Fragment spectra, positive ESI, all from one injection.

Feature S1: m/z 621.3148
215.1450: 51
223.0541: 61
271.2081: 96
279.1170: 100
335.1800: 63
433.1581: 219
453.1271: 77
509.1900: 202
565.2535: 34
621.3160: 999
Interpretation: Ion C33H51O7P2+, likely [M+H]+ of C33H50O7P2; structure open. Class: Benzene and substituted derivatives. Retention time: 33.4 min.
Assigned peaks: 215.1450: C15H19O+; 223.0541: C11H12O3P+; 271.2081: C19H27O+; 279.1170: C15H20O3P+; 335.1800: C19H28O3P+; 433.1581: C19H31O7P2+; 453.1271: C21H27O7P2+; 509.1900: C25H35O7P2+; 565.2535: C29H43O7P2+ (loss of C4H8); 621.3160: C33H51O7P2+ (precursor)
Chance of each structure for C33H50O7P2 [M+H]+: CC(C)(C)c1ccc(OP2OCC3(CO2)COP(=O)(Oc2ccc(C(C)(C)C)cc2C(C)(C)C)OC3)c(C(C)(C)C)c1 (0.30); CC(C)(C)c1ccc(OP2(=O)OCC3(CO2)COP(=O)(c2ccc(C(C)(C)C)cc2C(C)(C)C)OC3)c(C(C)(C)C)c1 (in silico) (0.04); other (0.66)

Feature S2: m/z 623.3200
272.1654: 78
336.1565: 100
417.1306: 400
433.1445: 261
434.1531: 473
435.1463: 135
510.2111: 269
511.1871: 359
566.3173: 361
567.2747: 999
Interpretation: Unknown. Retention time: 38.2 min.

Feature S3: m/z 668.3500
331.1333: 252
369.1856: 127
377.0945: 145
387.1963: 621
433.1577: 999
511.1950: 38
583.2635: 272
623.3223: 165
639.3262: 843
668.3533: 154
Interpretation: Formula C36H42FN9O3 ([M+H]+), rings plus double bonds: 20. No structure assigned. Retention time: 28.9 min.
Assigned peaks: 583.2635: C31H32FN8O3+ (loss of C5H11N); 639.3262: C35H40FN8O3+ (loss of CH3N); 668.3533: C36H43FN9O3+ (precursor)

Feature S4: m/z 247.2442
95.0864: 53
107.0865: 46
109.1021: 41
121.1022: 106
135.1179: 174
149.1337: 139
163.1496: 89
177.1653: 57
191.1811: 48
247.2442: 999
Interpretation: The ion is C18H31+. Possibly formed in the source. Retention time: 35.0 min.
Assigned peaks: 95.0864: C7H11+; 107.0865: C8H11+; 109.1021: C8H13+; 121.1022: C9H13+; 135.1179: C10H15+; 149.1337: C11H17+ (loss of C7H14); 163.1496: C12H19+ (loss of C6H12); 177.1653: C13H21+ (loss of C5H10); 191.1811: C14H23+ (loss of C4H8); 247.2442: C18H31+ (precursor)

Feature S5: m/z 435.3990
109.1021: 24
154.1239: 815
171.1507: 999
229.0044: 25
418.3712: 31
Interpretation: The ion is C27H51N2O2+. Retention time: 36.9 min.
Assigned peaks: 154.1239: C9H16NO+; 171.1507: C9H19N2O+

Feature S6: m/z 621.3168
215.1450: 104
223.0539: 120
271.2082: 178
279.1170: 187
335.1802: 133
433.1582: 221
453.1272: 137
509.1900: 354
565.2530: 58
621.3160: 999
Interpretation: Ion C33H51O7P2+, likely [M+H]+ of C33H50O7P2; structure open. Class: Benzene and substituted derivatives. Retention time: 30.2 min.
Assigned peaks: 215.1450: C15H19O+; 223.0539: C11H12O3P+; 271.2082: C19H27O+; 279.1170: C15H20O3P+; 335.1802: C19H28O3P+; 433.1582: C19H31O7P2+; 453.1272: C21H27O7P2+; 509.1900: C25H35O7P2+; 565.2530: C29H43O7P2+ (loss of C4H8); 621.3160: C33H51O7P2+ (precursor)
Chance of each structure for C33H50O7P2 [M+H]+: CC(C)(C)c1ccc(OP2OCC3(CO2)COP(=O)(Oc2ccc(C(C)(C)C)cc2C(C)(C)C)OC3)c(C(C)(C)C)c1 (0.30); CC(C)(C)c1ccc(OP2(=O)OCC3(CO2)COP(=O)(c2ccc(C(C)(C)C)cc2C(C)(C)C)OC3)c(C(C)(C)C)c1 (in silico) (0.04); other (0.66)

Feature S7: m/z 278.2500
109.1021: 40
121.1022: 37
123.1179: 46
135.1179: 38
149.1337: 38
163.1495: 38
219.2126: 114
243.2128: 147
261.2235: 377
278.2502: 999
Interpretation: The ion is C18H32NO+. Retention time: 27.6 min.
Assigned peaks: 109.1021: C8H13+; 121.1022: C9H13+; 123.1179: C9H15+; 135.1179: C10H15+; 149.1337: C11H17+; 163.1495: C12H19+; 219.2126: C16H27+ (loss of C2H5NO); 243.2128: C18H27+ (loss of H2O + NH3); 261.2235: C18H29O+ (loss of NH3); 278.2502: C18H32NO+ (precursor)

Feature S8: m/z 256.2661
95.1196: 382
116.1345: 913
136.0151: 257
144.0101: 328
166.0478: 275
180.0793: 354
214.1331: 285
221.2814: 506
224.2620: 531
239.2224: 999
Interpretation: Unassigned. Retention time: 36.9 min.

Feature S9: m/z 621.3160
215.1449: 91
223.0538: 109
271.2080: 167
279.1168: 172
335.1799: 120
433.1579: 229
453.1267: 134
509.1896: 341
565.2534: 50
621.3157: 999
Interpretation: Ion C33H51O7P2+, likely [M+H]+ of C33H50O7P2; structure open. Class: Benzene and substituted derivatives. Retention time: 36.6 min.
Assigned peaks: 215.1449: C15H19O+; 223.0538: C11H12O3P+; 271.2080: C19H27O+; 279.1168: C15H20O3P+; 335.1799: C19H28O3P+; 433.1579: C19H31O7P2+; 453.1267: C21H27O7P2+; 509.1896: C25H35O7P2+; 565.2534: C29H43O7P2+ (loss of C4H8); 621.3157: C33H51O7P2+ (precursor)
Chance of each structure for C33H50O7P2 [M+H]+: CC(C)(C)c1ccc(OP2OCC3(CO2)COP(=O)(Oc2ccc(C(C)(C)C)cc2C(C)(C)C)OC3)c(C(C)(C)C)c1 (0.30); CC(C)(C)c1ccc(OP2(=O)OCC3(CO2)COP(=O)(c2ccc(C(C)(C)C)cc2C(C)(C)C)OC3)c(C(C)(C)C)c1 (in silico) (0.04); other (0.66)

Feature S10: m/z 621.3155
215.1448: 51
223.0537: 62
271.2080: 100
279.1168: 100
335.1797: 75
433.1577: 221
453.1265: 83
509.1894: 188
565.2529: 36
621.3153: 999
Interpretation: Ion C33H51O7P2+, likely [M+H]+ of C33H50O7P2; structure open. Class: Benzene and substituted derivatives. Retention time: 34.4 min.
Assigned peaks: 215.1448: C15H19O+; 223.0537: C11H12O3P+; 271.2080: C19H27O+; 279.1168: C15H20O3P+; 335.1797: C19H28O3P+; 433.1577: C19H31O7P2+; 453.1265: C21H27O7P2+; 509.1894: C25H35O7P2+; 565.2529: C29H43O7P2+ (loss of C4H8); 621.3153: C33H51O7P2+ (precursor)
Chance of each structure for C33H50O7P2 [M+H]+: CC(C)(C)c1ccc(OP2OCC3(CO2)COP(=O)(Oc2ccc(C(C)(C)C)cc2C(C)(C)C)OC3)c(C(C)(C)C)c1 (0.30); CC(C)(C)c1ccc(OP2(=O)OCC3(CO2)COP(=O)(c2ccc(C(C)(C)C)cc2C(C)(C)C)OC3)c(C(C)(C)C)c1 (in silico) (0.04); other (0.66)

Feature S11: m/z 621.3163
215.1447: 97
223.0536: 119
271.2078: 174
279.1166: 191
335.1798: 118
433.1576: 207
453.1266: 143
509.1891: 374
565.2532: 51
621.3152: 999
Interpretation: Ion C33H51O7P2+, likely [M+H]+ of C33H50O7P2; structure open. Class: Benzene and substituted derivatives. Retention time: 37.6 min.
Assigned peaks: 215.1447: C15H19O+; 223.0536: C11H12O3P+; 271.2078: C19H27O+; 279.1166: C15H20O3P+; 335.1798: C19H28O3P+; 433.1576: C19H31O7P2+; 453.1266: C21H27O7P2+; 509.1891: C25H35O7P2+; 565.2532: C29H43O7P2+ (loss of C4H8); 621.3152: C33H51O7P2+ (precursor)
Chance of each structure for C33H50O7P2 [M+H]+: CC(C)(C)c1ccc(OP2OCC3(CO2)COP(=O)(Oc2ccc(C(C)(C)C)cc2C(C)(C)C)OC3)c(C(C)(C)C)c1 (0.30); CC(C)(C)c1ccc(OP2(=O)OCC3(CO2)COP(=O)(c2ccc(C(C)(C)C)cc2C(C)(C)C)OC3)c(C(C)(C)C)c1 (in silico) (0.04); other (0.66)

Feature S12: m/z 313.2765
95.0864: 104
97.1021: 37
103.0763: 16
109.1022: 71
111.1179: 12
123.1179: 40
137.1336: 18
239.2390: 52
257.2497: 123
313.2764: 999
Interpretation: The ion is C19H37O3+. Class: Glycerolipids. Retention time: 31.6 min.
Assigned peaks: 95.0864: C7H11+; 97.1021: C7H13+; 103.0763: C5H11O2+; 109.1022: C8H13+; 111.1179: C8H15+; 123.1179: C9H15+; 137.1336: C10H17+; 239.2390: C16H31O+ (loss of C3H6O2); 257.2497: C16H33O2+ (loss of C3H4O); 313.2764: C19H37O3+ (precursor)

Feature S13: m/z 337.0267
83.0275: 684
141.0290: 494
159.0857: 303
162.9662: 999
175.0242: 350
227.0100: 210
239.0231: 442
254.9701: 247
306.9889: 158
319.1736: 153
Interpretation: No confident match or formula. Retention time: 31.1 min.

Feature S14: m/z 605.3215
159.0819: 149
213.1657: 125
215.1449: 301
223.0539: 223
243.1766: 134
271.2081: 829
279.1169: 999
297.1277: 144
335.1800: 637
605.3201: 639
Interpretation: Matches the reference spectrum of Bis (2,4-di-tert-butylphenyl) pentaerythritol diphosphite. Formula C33H50O6P2, ion [M+H]+, structure CC(C)(C)c1ccc(OP2OCC3(CO2)COP(Oc2ccc(C(C)(C)C)cc2C(C)(C)C)OC3)c(C(C)(C)C)c1. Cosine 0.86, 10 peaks. Retention time: 37.4 min.
Assigned peaks: 159.0819: C11H11O+; 213.1657: C16H21+; 215.1449: C15H19O+; 223.0539: C11H12O3P+; 243.1766: C17H23O+; 271.2081: C19H27O+; 279.1169: C15H20O3P+; 335.1800: C19H28O3P+; 605.3201: C33H51O6P2+ (precursor)

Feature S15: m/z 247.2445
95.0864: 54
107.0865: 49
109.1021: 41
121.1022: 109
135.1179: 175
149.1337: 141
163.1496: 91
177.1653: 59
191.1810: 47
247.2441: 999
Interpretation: The ion is C18H31+. Retention time: 33.9 min.
Assigned peaks: 95.0864: C7H11+; 107.0865: C8H11+; 109.1021: C8H13+; 121.1022: C9H13+; 135.1179: C10H15+; 149.1337: C11H17+ (loss of C7H14); 163.1496: C12H19+ (loss of C6H12); 177.1653: C13H21+ (loss of C5H10); 191.1810: C14H23+ (loss of C4H8); 247.2441: C18H31+ (precursor)

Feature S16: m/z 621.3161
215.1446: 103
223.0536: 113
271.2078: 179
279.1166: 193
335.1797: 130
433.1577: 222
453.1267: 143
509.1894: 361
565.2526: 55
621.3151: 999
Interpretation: Ion C33H51O7P2+, likely [M+H]+ of C33H50O7P2; structure open. Class: Benzene and substituted derivatives. Retention time: 38.7 min.
Assigned peaks: 215.1446: C15H19O+; 223.0536: C11H12O3P+; 271.2078: C19H27O+; 279.1166: C15H20O3P+; 335.1797: C19H28O3P+; 433.1577: C19H31O7P2+; 453.1267: C21H27O7P2+; 509.1894: C25H35O7P2+; 565.2526: C29H43O7P2+ (loss of C4H8); 621.3151: C33H51O7P2+ (precursor)
Chance of each structure for C33H50O7P2 [M+H]+: CC(C)(C)c1ccc(OP2OCC3(CO2)COP(=O)(Oc2ccc(C(C)(C)C)cc2C(C)(C)C)OC3)c(C(C)(C)C)c1 (0.30); CC(C)(C)c1ccc(OP2(=O)OCC3(CO2)COP(=O)(c2ccc(C(C)(C)C)cc2C(C)(C)C)OC3)c(C(C)(C)C)c1 (in silico) (0.04); other (0.66)

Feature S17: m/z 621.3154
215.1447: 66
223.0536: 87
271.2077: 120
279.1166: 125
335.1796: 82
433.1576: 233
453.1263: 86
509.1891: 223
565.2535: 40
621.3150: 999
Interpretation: Ion C33H51O7P2+, likely [M+H]+ of C33H50O7P2; structure open. Class: Benzene and substituted derivatives. Retention time: 28.1 min.
Assigned peaks: 215.1447: C15H19O+; 223.0536: C11H12O3P+; 271.2077: C19H27O+; 279.1166: C15H20O3P+; 335.1796: C19H28O3P+; 433.1576: C19H31O7P2+; 453.1263: C21H27O7P2+; 509.1891: C25H35O7P2+; 565.2535: C29H43O7P2+ (loss of C4H8); 621.3150: C33H51O7P2+ (precursor)
Chance of each structure for C33H50O7P2 [M+H]+: CC(C)(C)c1ccc(OP2OCC3(CO2)COP(=O)(Oc2ccc(C(C)(C)C)cc2C(C)(C)C)OC3)c(C(C)(C)C)c1 (0.30); CC(C)(C)c1ccc(OP2(=O)OCC3(CO2)COP(=O)(c2ccc(C(C)(C)C)cc2C(C)(C)C)OC3)c(C(C)(C)C)c1 (in silico) (0.04); other (0.66)

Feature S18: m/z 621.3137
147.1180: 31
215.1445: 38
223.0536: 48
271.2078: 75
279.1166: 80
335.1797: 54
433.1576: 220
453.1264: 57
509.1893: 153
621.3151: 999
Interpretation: Ion C33H51O7P2+, likely [M+H]+ of C33H50O7P2; structure open. Class: Benzene and substituted derivatives. Retention time: 32.4 min.
Assigned peaks: 147.1180: C11H15+; 215.1445: C15H19O+; 223.0536: C11H12O3P+; 271.2078: C19H27O+; 279.1166: C15H20O3P+; 335.1797: C19H28O3P+; 433.1576: C19H31O7P2+; 453.1264: C21H27O7P2+; 509.1893: C25H35O7P2+; 621.3151: C33H51O7P2+ (precursor)
Chance of each structure for C33H50O7P2 [M+H]+: CC(C)(C)c1ccc(OP2OCC3(CO2)COP(=O)(Oc2ccc(C(C)(C)C)cc2C(C)(C)C)OC3)c(C(C)(C)C)c1 (0.30); CC(C)(C)c1ccc(OP2(=O)OCC3(CO2)COP(=O)(c2ccc(C(C)(C)C)cc2C(C)(C)C)OC3)c(C(C)(C)C)c1 (in silico) (0.04); other (0.66)

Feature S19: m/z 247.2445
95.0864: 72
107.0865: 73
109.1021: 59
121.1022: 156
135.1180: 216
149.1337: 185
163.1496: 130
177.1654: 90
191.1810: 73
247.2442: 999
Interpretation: The ion is C18H31+. Retention time: 39.5 min.
Assigned peaks: 95.0864: C7H11+; 107.0865: C8H11+; 109.1021: C8H13+; 121.1022: C9H13+; 135.1180: C10H15+; 149.1337: C11H17+ (loss of C7H14); 163.1496: C12H19+ (loss of C6H12); 177.1654: C13H21+ (loss of C5H10); 191.1810: C14H23+ (loss of C4H8); 247.2442: C18H31+ (precursor)

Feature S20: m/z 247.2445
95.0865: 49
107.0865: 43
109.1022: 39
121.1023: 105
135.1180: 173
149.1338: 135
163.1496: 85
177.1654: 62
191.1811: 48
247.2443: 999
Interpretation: The ion is C18H31+. Retention time: 36.0 min.
Assigned peaks: 95.0865: C7H11+; 107.0865: C8H11+; 109.1022: C8H13+; 121.1023: C9H13+; 135.1180: C10H15+; 149.1338: C11H17+ (loss of C7H14); 163.1496: C12H19+ (loss of C6H12); 177.1654: C13H21+ (loss of C5H10); 191.1811: C14H23+ (loss of C4H8); 247.2443: C18H31+ (precursor)

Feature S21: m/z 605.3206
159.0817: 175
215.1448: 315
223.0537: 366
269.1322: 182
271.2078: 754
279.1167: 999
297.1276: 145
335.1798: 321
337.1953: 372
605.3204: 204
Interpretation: C33H50O6P2, [M+H]+: Bis (2,4-di-tert-butylphenyl) pentaerythritol diphosphite or an isomer (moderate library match). CC(C)(C)c1ccc(OP2OCC3(CO2)COP(Oc2ccc(C(C)(C)C)cc2C(C)(C)C)OC3)c(C(C)(C)C)c1. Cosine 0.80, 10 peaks. Retention time: 29.0 min.
Assigned peaks: 159.0817: C11H11O+; 215.1448: C15H19O+; 223.0537: C11H12O3P+; 271.2078: C19H27O+; 279.1167: C15H20O3P+; 335.1798: C19H28O3P+; 605.3204: C33H51O6P2+ (precursor)

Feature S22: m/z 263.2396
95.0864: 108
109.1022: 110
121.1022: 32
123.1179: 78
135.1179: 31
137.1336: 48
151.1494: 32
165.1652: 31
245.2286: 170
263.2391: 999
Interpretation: The ion is C18H31O+. Class: Fatty Acyls. Retention time: 29.1 min.
Assigned peaks: 95.0864: C7H11+; 109.1022: C8H13+; 121.1022: C9H13+; 123.1179: C9H15+; 135.1179: C10H15+; 137.1336: C10H17+; 151.1494: C11H19+; 165.1652: C12H21+ (loss of C6H10O); 245.2286: C18H29+ (loss of H2O); 263.2391: C18H31O+ (precursor)

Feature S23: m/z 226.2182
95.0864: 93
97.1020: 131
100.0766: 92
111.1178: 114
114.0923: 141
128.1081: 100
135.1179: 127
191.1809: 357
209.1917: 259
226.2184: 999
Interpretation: The ion is C14H28NO+. Class: Fatty Acyls. Retention time: 33.0 min.
Assigned peaks: 95.0864: C7H11+; 97.1020: C7H13+; 100.0766: C5H10NO+; 111.1178: C8H15+; 114.0923: C6H12NO+; 128.1081: C7H14NO+ (loss of C7H14); 191.1809: C14H23+ (loss of H2O + NH3); 209.1917: C14H25O+ (loss of NH3); 226.2184: C14H28NO+ (precursor)

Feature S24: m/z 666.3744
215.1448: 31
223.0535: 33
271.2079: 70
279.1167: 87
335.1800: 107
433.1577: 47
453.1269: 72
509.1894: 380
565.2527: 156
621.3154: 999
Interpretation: Unassigned. Retention time: 39.2 min.

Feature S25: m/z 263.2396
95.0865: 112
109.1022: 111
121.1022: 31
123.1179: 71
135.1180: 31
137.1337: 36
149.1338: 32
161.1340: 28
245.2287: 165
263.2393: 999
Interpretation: The ion is C18H31O+. Class: Fatty Acyls. Retention time: 30.2 min.
Assigned peaks: 95.0865: C7H11+; 109.1022: C8H13+; 121.1022: C9H13+; 123.1179: C9H15+; 135.1180: C10H15+; 137.1337: C10H17+; 149.1338: C11H17+; 161.1340: C12H17+; 245.2287: C18H29+ (loss of H2O); 263.2393: C18H31O+ (precursor)

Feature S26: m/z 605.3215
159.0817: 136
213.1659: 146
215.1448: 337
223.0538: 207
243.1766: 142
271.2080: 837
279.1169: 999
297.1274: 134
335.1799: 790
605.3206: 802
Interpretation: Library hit: Bis (2,4-di-tert-butylphenyl) pentaerythritol diphosphite; C33H50O6P2; [M+H]+; CC(C)(C)c1ccc(OP2OCC3(CO2)COP(Oc2ccc(C(C)(C)C)cc2C(C)(C)C)OC3)c(C(C)(C)C)c1. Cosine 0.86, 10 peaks. Retention time: 39.5 min.
Assigned peaks: 159.0817: C11H11O+; 213.1659: C16H21+; 215.1448: C15H19O+; 223.0538: C11H12O3P+; 243.1766: C17H23O+; 271.2080: C19H27O+; 279.1169: C15H20O3P+; 335.1799: C19H28O3P+; 605.3206: C33H51O6P2+ (precursor)

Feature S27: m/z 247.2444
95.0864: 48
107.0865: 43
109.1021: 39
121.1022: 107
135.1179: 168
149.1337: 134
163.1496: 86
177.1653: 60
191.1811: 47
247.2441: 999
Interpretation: The ion is C18H31+. Retention time: 38.3 min.
Assigned peaks: 95.0864: C7H11+; 107.0865: C8H11+; 109.1021: C8H13+; 121.1022: C9H13+; 135.1179: C10H15+; 149.1337: C11H17+ (loss of C7H14); 163.1496: C12H19+ (loss of C6H12); 177.1653: C13H21+ (loss of C5H10); 191.1811: C14H23+ (loss of C4H8); 247.2441: C18H31+ (precursor)

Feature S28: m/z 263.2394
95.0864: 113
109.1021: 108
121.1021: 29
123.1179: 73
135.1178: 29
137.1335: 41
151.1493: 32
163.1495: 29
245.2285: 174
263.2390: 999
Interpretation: The ion is C18H31O+. Class: Fatty Acyls. Retention time: 28.1 min.
Assigned peaks: 95.0864: C7H11+; 109.1021: C8H13+; 121.1021: C9H13+; 123.1179: C9H15+; 135.1178: C10H15+; 137.1335: C10H17+; 151.1493: C11H19+; 163.1495: C12H19+; 245.2285: C18H29+ (loss of H2O); 263.2390: C18H31O+ (precursor)

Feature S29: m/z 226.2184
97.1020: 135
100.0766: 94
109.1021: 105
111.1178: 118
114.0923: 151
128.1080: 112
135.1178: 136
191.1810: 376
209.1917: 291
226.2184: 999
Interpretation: The ion is C14H28NO+. Class: Fatty Acyls. Retention time: 34.1 min.
Assigned peaks: 97.1020: C7H13+; 100.0766: C5H10NO+; 109.1021: C8H13+; 111.1178: C8H15+; 114.0923: C6H12NO+; 128.1080: C7H14NO+ (loss of C7H14); 191.1810: C14H23+ (loss of H2O + NH3); 209.1917: C14H25O+ (loss of NH3); 226.2184: C14H28NO+ (precursor)

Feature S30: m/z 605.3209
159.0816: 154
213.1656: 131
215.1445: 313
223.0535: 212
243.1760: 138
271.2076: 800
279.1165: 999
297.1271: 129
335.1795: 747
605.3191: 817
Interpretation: [M+H]+ of Bis (2,4-di-tert-butylphenyl) pentaerythritol diphosphite (C33H50O6P2); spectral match. CC(C)(C)c1ccc(OP2OCC3(CO2)COP(Oc2ccc(C(C)(C)C)cc2C(C)(C)C)OC3)c(C(C)(C)C)c1. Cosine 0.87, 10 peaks. Retention time: 35.4 min.
Assigned peaks: 159.0816: C11H11O+; 213.1656: C16H21+; 215.1445: C15H19O+; 223.0535: C11H12O3P+; 243.1760: C17H23O+; 271.2076: C19H27O+; 279.1165: C15H20O3P+; 335.1795: C19H28O3P+; 605.3191: C33H51O6P2+ (precursor)

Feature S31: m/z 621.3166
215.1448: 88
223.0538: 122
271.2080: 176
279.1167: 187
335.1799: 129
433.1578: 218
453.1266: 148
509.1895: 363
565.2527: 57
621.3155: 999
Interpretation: Ion C33H51O7P2+, likely [M+H]+ of C33H50O7P2; structure open. Class: Benzene and substituted derivatives. Retention time: 39.7 min.
Assigned peaks: 215.1448: C15H19O+; 223.0538: C11H12O3P+; 271.2080: C19H27O+; 279.1167: C15H20O3P+; 335.1799: C19H28O3P+; 433.1578: C19H31O7P2+; 453.1266: C21H27O7P2+; 509.1895: C25H35O7P2+; 565.2527: C29H43O7P2+ (loss of C4H8); 621.3155: C33H51O7P2+ (precursor)
Chance of each structure for C33H50O7P2 [M+H]+: CC(C)(C)c1ccc(OP2OCC3(CO2)COP(=O)(Oc2ccc(C(C)(C)C)cc2C(C)(C)C)OC3)c(C(C)(C)C)c1 (0.30); CC(C)(C)c1ccc(OP2(=O)OCC3(CO2)COP(=O)(c2ccc(C(C)(C)C)cc2C(C)(C)C)OC3)c(C(C)(C)C)c1 (in silico) (0.04); other (0.66)

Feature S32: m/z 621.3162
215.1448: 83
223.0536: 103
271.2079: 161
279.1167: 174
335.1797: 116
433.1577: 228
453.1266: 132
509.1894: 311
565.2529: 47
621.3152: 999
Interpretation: Ion C33H51O7P2+, likely [M+H]+ of C33H50O7P2; structure open. Class: Benzene and substituted derivatives. Retention time: 35.5 min.
Assigned peaks: 215.1448: C15H19O+; 223.0536: C11H12O3P+; 271.2079: C19H27O+; 279.1167: C15H20O3P+; 335.1797: C19H28O3P+; 433.1577: C19H31O7P2+; 453.1266: C21H27O7P2+; 509.1894: C25H35O7P2+; 565.2529: C29H43O7P2+ (loss of C4H8); 621.3152: C33H51O7P2+ (precursor)
Chance of each structure for C33H50O7P2 [M+H]+: CC(C)(C)c1ccc(OP2OCC3(CO2)COP(=O)(Oc2ccc(C(C)(C)C)cc2C(C)(C)C)OC3)c(C(C)(C)C)c1 (0.30); CC(C)(C)c1ccc(OP2(=O)OCC3(CO2)COP(=O)(c2ccc(C(C)(C)C)cc2C(C)(C)C)OC3)c(C(C)(C)C)c1 (in silico) (0.04); other (0.66)

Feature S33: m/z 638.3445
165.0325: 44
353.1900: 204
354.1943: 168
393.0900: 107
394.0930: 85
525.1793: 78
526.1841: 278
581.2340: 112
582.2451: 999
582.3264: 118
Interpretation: No confident match or formula. Retention time: 38.8 min.

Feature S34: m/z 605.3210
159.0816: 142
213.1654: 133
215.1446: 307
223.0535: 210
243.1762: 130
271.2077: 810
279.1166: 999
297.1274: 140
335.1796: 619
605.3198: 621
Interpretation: Level 2: Bis (2,4-di-tert-butylphenyl) pentaerythritol diphosphite | C33H50O6P2 | [M+H]+ | CC(C)(C)c1ccc(OP2OCC3(CO2)COP(Oc2ccc(C(C)(C)C)cc2C(C)(C)C)OC3)c(C(C)(C)C)c1. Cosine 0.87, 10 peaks. Retention time: 40.5 min.
Assigned peaks: 159.0816: C11H11O+; 213.1654: C16H21+; 215.1446: C15H19O+; 223.0535: C11H12O3P+; 243.1762: C17H23O+; 271.2077: C19H27O+; 279.1166: C15H20O3P+; 335.1796: C19H28O3P+; 605.3198: C33H51O6P2+ (precursor)

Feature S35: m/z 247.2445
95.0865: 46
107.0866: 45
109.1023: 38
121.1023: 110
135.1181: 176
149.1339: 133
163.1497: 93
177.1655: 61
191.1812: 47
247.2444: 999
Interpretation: The ion is C18H31+. Retention time: 37.3 min.
Assigned peaks: 95.0865: C7H11+; 107.0866: C8H11+; 109.1023: C8H13+; 121.1023: C9H13+; 135.1181: C10H15+; 149.1339: C11H17+ (loss of C7H14); 163.1497: C12H19+ (loss of C6H12); 177.1655: C13H21+ (loss of C5H10); 191.1812: C14H23+ (loss of C4H8); 247.2444: C18H31+ (precursor)

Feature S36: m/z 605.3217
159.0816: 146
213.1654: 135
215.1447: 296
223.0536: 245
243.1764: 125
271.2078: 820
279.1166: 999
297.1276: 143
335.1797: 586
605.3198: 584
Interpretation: [M+H]+ of C33H50O6P2: Bis (2,4-di-tert-butylphenyl) pentaerythritol diphosphite, CC(C)(C)c1ccc(OP2OCC3(CO2)COP(Oc2ccc(C(C)(C)C)cc2C(C)(C)C)OC3)c(C(C)(C)C)c1, or an isomer much like it. Class: Benzene and substituted derivatives. Retention time: 38.4 min.
Assigned peaks: 159.0816: C11H11O+; 213.1654: C16H21+; 215.1447: C15H19O+; 223.0536: C11H12O3P+; 243.1764: C17H23O+; 271.2078: C19H27O+; 279.1166: C15H20O3P+; 335.1797: C19H28O3P+; 605.3198: C33H51O6P2+ (precursor)
Chance of each structure for C33H50O6P2 [M+H]+: Bis (2,4-di-tert-butylphenyl) pentaerythritol diphosphite, CC(C)(C)c1ccc(OP2OCC3(CO2)COP(Oc2ccc(C(C)(C)C)cc2C(C)(C)C)OC3)c(C(C)(C)C)c1 (0.41); other (0.59)

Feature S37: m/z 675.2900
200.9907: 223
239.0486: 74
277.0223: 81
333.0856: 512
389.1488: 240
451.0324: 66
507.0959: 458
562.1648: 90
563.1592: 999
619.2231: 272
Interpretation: No annotation. Retention time: 27.3 min.

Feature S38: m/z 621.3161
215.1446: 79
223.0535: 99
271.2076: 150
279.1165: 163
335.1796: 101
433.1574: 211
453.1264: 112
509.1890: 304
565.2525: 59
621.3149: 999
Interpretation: Ion C33H51O7P2+, likely [M+H]+ of C33H50O7P2; structure open. Class: Benzene and substituted derivatives. Retention time: 29.1 min.
Assigned peaks: 215.1446: C15H19O+; 223.0535: C11H12O3P+; 271.2076: C19H27O+; 279.1165: C15H20O3P+; 335.1796: C19H28O3P+; 433.1574: C19H31O7P2+; 453.1264: C21H27O7P2+; 509.1890: C25H35O7P2+; 565.2525: C29H43O7P2+ (loss of C4H8); 621.3149: C33H51O7P2+ (precursor)
Chance of each structure for C33H50O7P2 [M+H]+: CC(C)(C)c1ccc(OP2OCC3(CO2)COP(=O)(Oc2ccc(C(C)(C)C)cc2C(C)(C)C)OC3)c(C(C)(C)C)c1 (0.30); CC(C)(C)c1ccc(OP2(=O)OCC3(CO2)COP(=O)(c2ccc(C(C)(C)C)cc2C(C)(C)C)OC3)c(C(C)(C)C)c1 (in silico) (0.04); other (0.66)

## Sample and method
Organism: Mus musculus
Mass spectrometer: LTQ Orbitrap Velos
Preparation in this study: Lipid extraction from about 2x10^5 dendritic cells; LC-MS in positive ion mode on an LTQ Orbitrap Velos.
Time: 24 h
Material: dendritic cells
Treatment: West Nile virus wild type (WNV-NY)
Method: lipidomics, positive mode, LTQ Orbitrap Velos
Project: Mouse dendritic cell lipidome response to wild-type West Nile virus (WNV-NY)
